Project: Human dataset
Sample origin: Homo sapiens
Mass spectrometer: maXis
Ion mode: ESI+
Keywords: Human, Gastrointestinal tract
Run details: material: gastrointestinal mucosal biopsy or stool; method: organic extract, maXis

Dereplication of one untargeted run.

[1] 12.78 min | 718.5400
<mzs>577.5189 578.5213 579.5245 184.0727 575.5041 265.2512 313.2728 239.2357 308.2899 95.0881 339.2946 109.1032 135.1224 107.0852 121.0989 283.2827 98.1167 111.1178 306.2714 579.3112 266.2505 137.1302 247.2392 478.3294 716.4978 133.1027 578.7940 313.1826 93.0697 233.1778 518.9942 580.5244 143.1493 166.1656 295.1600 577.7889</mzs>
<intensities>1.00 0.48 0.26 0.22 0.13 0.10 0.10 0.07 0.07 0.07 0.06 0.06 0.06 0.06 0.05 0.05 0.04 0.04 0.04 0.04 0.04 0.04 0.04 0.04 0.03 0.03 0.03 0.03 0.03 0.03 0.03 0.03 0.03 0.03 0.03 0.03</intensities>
Ion formula C39H77NO8P+; adduct and structure open. Class: Glycerophospholipids.
Assigned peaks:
107.0852 C8H11+
111.1178 C8H15+
239.2357 C16H31O+
265.2512 C18H33O+
313.2728 C19H37O3+
575.5041 C37H67O4+
577.5189 C37H69O4+

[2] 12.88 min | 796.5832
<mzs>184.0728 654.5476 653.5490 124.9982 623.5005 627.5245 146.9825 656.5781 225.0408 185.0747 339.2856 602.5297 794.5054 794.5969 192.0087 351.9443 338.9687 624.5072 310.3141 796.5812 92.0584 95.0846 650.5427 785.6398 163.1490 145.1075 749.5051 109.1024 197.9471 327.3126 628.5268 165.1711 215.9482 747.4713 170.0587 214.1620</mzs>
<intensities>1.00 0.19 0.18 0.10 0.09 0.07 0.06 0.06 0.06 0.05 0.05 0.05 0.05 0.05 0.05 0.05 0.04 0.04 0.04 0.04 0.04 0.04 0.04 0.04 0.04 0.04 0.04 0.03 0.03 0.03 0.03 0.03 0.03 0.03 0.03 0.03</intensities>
Ion formula C45H83NO8P+; adduct and structure open. Class: Glycerophospholipids.
Assigned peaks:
124.9982 C2H6O4P+
146.9825 C4H4O4P+
339.2856 C21H39O3+
623.5005 C34H72O7P+
624.5072 C37H71NO4P+
796.5812 C45H83NO8P+ precursor

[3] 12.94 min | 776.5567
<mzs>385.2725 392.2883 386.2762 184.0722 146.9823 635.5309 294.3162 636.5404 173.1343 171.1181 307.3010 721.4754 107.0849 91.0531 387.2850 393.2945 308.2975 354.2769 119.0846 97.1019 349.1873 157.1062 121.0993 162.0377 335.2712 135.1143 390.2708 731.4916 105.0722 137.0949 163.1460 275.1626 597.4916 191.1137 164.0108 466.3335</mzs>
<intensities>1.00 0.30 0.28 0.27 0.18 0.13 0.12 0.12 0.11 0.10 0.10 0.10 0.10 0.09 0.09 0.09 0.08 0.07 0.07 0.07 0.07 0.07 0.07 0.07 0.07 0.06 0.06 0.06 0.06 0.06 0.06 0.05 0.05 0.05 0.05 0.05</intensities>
Ion formula C45H79NO7P+; adduct and structure open. Class: Glycerophospholipids.
Assigned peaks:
91.0531 C7H7+
97.1019 C7H13+
107.0849 C8H11+
119.0846 C9H11+
137.0949 C9H13O+
164.0108 C4H7NO4P+
275.1626 C17H23O3+
294.3162 C20H40N+
307.3010 C21H39O+
387.2850 C25H39O3+
392.2883 C20H43NO4P+
